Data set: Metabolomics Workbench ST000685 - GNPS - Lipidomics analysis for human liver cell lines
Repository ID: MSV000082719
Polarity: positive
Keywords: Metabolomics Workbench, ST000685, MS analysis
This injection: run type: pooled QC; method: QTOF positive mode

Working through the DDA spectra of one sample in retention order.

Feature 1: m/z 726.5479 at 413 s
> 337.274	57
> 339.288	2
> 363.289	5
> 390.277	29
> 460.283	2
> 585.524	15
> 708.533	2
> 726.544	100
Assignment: [M+H]+ of PE O-36:4, C41H76NO7P.
Peaks:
  337.274 C21H37O3+
  363.289 C23H39O3+
  585.524 C39H69O3+
  726.544 precursor

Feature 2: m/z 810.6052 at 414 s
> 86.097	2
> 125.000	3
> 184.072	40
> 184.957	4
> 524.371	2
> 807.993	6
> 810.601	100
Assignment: Fragments are those of a phosphatidylcholine. Mass fits PC 38:4, C46H84NO8P, as [M+H]+.
Peaks:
  125.000 C2H6O4P+
  184.072 C5H15NO4P+
  524.371 C26H55NO7P+
  810.601 precursor

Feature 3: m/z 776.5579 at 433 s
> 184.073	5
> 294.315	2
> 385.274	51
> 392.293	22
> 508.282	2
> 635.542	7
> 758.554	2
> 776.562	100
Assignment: Ion formula C45H79NO7P+; adduct and structure open. Likely class: Glycerophospholipids.
Peaks:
  184.073 C5H15NO4P+
  385.274 C25H37O3+
  635.542 C43H71O3+
  776.562 precursor

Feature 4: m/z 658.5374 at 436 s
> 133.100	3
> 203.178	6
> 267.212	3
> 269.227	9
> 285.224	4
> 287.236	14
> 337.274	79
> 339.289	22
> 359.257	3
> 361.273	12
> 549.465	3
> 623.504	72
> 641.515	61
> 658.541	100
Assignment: Level 3: C41H68O5 | [M+NH4]+ | DG 18:2_20:4 or isomer. Belongs to diacylglycerol.
Peaks:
  203.178 C15H23+
  269.227 C20H29+
  287.236 C20H31O+
  337.274 C21H37O3+
  339.289 C21H39O3+
  361.273 C23H37O3+
  623.504 C41H67O4+ loss of H2O + NH3
  641.515 C41H69O5+ loss of NH3
  658.541 precursor

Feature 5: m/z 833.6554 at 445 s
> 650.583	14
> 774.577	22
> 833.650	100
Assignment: [M+Na]+ of SM 42:3;O2, C47H91N2O6P.
Peaks:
  774.577 C44H82NNaO6P+ loss of C3H9N
  833.650 precursor

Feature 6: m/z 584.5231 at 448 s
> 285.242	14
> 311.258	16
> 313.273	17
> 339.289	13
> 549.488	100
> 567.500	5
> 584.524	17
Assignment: Ion C35H70NO5+, likely [M+NH4]+ of C35H66O5; structure open. Likely class: Glycerolipids.
Peaks:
  285.242 C17H33O3+
  311.258 C19H35O3+
  313.273 C19H37O3+
  339.289 C21H39O3+
  549.488 C35H65O4+ loss of H2O + NH3
  567.500 C35H67O5+ loss of NH3
  584.524 precursor

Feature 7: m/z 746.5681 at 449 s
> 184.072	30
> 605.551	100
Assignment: Ion formula C41H81NO8P+; adduct and structure open. Likely class: Glycerophospholipids.
Peaks:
  184.072 C5H15NO4P+
  605.551 C39H73O4+

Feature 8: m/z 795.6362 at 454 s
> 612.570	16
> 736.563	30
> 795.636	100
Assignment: Ion C44H89N2NaO6P+, likely [M+Na]+ of C44H89N2O6P; structure open. Likely class: Sphingolipids.
Peaks:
  736.563 C41H80NNaO6P+ loss of C3H9N
  795.636 precursor

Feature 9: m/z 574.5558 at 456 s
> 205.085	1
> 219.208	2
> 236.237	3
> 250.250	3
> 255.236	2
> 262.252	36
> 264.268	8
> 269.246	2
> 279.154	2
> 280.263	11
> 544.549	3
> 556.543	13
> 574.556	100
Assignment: Ion formula C38H72NO2+; adduct and structure open. Likely class: Fatty Acyls.
Peaks:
  236.237 C16H30N+
  262.252 C18H32N+
  264.268 C18H34N+
  269.246 C17H33O2+
  280.263 C18H34NO+
  556.543 C38H70NO+ loss of H2O
  574.556 precursor

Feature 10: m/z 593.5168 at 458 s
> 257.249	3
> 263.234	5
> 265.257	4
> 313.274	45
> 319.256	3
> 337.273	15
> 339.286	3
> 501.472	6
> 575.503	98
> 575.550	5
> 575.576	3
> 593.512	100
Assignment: Ion C37H69O5+, likely [M+H]+ of C37H68O5; structure open. Likely class: Glycerolipids.
Peaks:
  313.274 C19H37O3+
  337.273 C21H37O3+
  575.503 C37H67O4+ loss of H2O
  593.512 precursor

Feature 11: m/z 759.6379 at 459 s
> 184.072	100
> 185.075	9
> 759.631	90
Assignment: Ion C43H88N2O6P+, likely [M+H]+ of C43H87N2O6P; structure open. Likely class: Sphingolipids.
Peaks:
  184.072 C5H15NO4P+
  759.631 precursor

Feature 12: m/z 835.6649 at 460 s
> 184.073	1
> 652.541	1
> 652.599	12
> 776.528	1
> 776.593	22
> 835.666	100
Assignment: [M+Na]+ of SM 42:2;O2, C47H93N2O6P.
Peaks:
  776.593 C44H84NNaO6P+ loss of C3H9N
  835.666 precursor

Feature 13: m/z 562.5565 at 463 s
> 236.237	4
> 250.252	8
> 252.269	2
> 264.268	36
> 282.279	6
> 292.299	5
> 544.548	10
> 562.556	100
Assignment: [M+H-H2O]+ of Cer 18:1;O2/19:0, C37H73NO3 (rule-based lipid annotation). Double-bond positions are not determined.
Peaks:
  236.237 C16H30N+
  250.252 C17H32N+
  252.269 C17H34N+
  264.268 C18H34N+
  282.279 C18H36NO+
  292.299 C20H38N+
  562.556 precursor

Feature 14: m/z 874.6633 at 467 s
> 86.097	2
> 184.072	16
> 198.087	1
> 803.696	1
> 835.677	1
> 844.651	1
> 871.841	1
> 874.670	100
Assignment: Ion C52H93NO7P+, likely [M+H]+ of C52H92NO7P; structure open.
Peaks:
  86.097 C5H12N+
  184.072 C5H15NO4P+
  844.651 C51H91NO6P+ loss of CH2O
  874.670 precursor

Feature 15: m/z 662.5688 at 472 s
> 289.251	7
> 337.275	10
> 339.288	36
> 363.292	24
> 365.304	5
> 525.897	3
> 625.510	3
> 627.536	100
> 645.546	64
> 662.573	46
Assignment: Ion formula C41H76NO5+; adduct and structure open. Likely class: Glycerolipids.
Peaks:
  289.251 C20H33O+
  337.275 C24H35N+•
  339.288 C21H39O3+
  363.292 C26H37N+•
  365.304 C23H41O3+
  627.536 C41H71O4+ loss of H2O + NH3
  645.546 C41H73O5+ loss of NH3
  662.573 precursor

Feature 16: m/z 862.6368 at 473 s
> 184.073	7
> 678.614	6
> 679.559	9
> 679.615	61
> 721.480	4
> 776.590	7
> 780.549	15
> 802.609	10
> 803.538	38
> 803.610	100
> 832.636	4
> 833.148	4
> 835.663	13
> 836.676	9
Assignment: No confident match or formula.

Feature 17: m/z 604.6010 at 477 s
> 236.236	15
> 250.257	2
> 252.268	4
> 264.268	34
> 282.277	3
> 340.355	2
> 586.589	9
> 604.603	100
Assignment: Ion formula C40H78NO2+; adduct and structure open. Likely class: Sphingolipids.
Peaks:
  236.236 C16H30N+
  252.268 C17H34N+
  264.268 C18H34N+
  282.277 C18H36NO+
  340.355 C22H46NO+
  586.589 C40H76NO+ loss of H2O
  604.603 precursor

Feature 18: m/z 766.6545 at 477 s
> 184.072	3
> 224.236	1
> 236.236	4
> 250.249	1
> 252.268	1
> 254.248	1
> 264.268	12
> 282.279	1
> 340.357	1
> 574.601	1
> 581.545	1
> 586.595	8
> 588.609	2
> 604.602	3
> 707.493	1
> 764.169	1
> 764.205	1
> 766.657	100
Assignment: Ion formula C46H88NO7+; adduct and structure open.
Peaks:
  184.072 C9H12O4+•
  224.236 C15H30N+
  236.236 C16H30N+
  252.268 C17H34N+
  254.248 C16H32NO+
  264.268 C18H34N+
  282.279 C18H36NO+
  340.357 C22H46NO+
  581.545 C37H73O4+
  586.595 C40H76NO+
  588.609 C40H78NO+
  604.602 C40H78NO2+
  766.657 precursor

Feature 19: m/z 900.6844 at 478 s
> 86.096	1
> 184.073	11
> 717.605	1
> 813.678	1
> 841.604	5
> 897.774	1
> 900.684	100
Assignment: Ion formula C52H96NNaO7P+; adduct and structure open. Likely class: Glycerophospholipids.
Peaks:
  86.096 C5H12N+
  841.604 C49H87NaO7P+ loss of C3H9N
  900.684 precursor

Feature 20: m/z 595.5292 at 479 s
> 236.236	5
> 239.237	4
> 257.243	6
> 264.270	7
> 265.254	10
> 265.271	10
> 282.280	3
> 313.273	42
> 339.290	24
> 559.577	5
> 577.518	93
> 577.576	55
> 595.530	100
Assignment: Ion C37H71O5+, likely [M+H]+ of C37H70O5; structure open.
Peaks:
  313.273 C19H37O3+
  339.290 C21H39O3+
  577.518 C37H69O4+ loss of H2O
  595.530 precursor

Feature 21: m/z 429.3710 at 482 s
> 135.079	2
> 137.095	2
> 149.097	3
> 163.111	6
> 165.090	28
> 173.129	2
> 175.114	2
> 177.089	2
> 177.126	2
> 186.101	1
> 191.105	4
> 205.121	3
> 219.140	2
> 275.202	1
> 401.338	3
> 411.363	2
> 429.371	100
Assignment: Ion formula C29H49O2+; adduct and structure open. Likely class: Prenol lipids.
Structure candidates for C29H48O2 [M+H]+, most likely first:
  Cc1c(C)c2c(c(C)c1O)CCC(C)(C=CCC(C)CCCC(C)CCCC(C)C)O2, p=0.26
  something else, p=0.74
Peaks:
  135.079 C9H11O+
  137.095 C9H13O+
  163.111 C11H15O+
  165.090 C10H13O2+
  177.126 C12H17O+
  191.105 C12H15O2+
  205.121 C13H17O2+
  401.338 C27H45O2+ loss of C2H4
  411.363 C29H47O+ loss of H2O
  429.371 precursor

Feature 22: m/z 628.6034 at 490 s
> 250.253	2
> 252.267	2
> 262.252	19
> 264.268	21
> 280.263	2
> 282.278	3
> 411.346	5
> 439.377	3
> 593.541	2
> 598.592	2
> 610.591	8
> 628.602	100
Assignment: Ion formula C42H78NO2+; adduct and structure open.
Peaks:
  250.253 C17H32N+
  252.267 C17H34N+
  262.252 C18H32N+
  264.268 C18H34N+
  280.263 C18H34NO+
  282.278 C18H36NO+
  598.592 C41H76NO+ loss of CH2O
  610.591 C42H76NO+ loss of H2O
  628.602 precursor

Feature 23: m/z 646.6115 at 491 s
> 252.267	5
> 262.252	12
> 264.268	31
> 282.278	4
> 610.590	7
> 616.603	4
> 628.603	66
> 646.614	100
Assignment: ceramide; Cer 42:3;O2; C42H79NO3; [M+H]+. Sum composition; the individual chains are not resolved.
Peaks:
  252.267 C17H34N+
  262.252 C18H32N+
  264.268 C18H34N+
  282.278 C18H36NO+
  610.590 C42H76NO+ loss of 2 H2O
  616.603 C41H78NO2+ loss of CH2O
  628.603 C42H78NO2+ loss of H2O
  646.614 precursor

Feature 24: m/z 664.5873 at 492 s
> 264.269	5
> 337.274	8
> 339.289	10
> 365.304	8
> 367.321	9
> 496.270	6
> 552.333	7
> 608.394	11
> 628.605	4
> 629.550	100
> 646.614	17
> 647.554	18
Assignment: Ion formula probably C41H78NO5+.
Peaks:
  264.269 C18H34N+
  337.274 C21H37O3+
  339.289 C21H39O3+
  365.304 C23H41O3+
  367.321 C23H43O3+
  629.550 C41H73O4+ loss of H2O + NH3

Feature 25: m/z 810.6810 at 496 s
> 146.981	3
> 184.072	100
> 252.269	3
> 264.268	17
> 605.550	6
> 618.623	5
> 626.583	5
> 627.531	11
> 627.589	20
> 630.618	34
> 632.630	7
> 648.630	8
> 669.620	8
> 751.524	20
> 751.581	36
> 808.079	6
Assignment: Unassigned.

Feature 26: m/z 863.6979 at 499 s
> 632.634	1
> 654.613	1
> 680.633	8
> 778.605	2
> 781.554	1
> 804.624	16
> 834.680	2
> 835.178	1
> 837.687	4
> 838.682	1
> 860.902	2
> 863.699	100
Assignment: [M+Na]+ of SM 44:2;O2, C49H97N2O6P.
Peaks:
  778.605 C44H86NNaO6P+ loss of C5H11N
  804.624 C46H88NNaO6P+ loss of C3H9N
  863.699 precursor

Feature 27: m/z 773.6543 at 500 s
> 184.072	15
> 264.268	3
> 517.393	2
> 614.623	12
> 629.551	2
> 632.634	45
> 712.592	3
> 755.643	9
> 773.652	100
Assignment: Ion formula C44H90N2O6P+; adduct and structure open. Likely class: Organic phosphoric acids and derivatives.
Peaks:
  184.072 C5H15NO4P+
  264.268 C18H34N+
  614.623 C42H80NO+
  632.634 C42H82NO2+
  755.643 C44H88N2O5P+ loss of H2O
  773.652 precursor

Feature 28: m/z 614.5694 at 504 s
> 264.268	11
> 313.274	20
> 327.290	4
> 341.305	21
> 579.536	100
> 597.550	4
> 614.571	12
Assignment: Fragments are those of a diacylglycerol. Mass fits DG 16:0_18:0, C37H72O5, as [M+NH4]+.
Peaks:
  264.268 C18H34N+
  313.274 C19H37O3+
  341.305 C21H41O3+
  579.536 C37H71O4+ loss of H2O + NH3
  614.571 precursor

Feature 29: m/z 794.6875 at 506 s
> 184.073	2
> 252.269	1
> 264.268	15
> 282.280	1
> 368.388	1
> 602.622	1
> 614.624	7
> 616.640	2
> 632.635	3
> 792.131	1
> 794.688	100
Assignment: Ion C48H92NO7+, likely [M+H-H2O]+ of C48H93NO8; structure open.
Peaks:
  184.073 C9H12O4+•
  252.269 C17H34N+
  264.268 C18H34N+
  282.280 C18H36NO+
  368.388 C24H50NO+
  602.622 C41H80NO+
  614.624 C42H80NO+
  616.640 C42H82NO+
  632.635 C42H82NO2+
  794.688 precursor
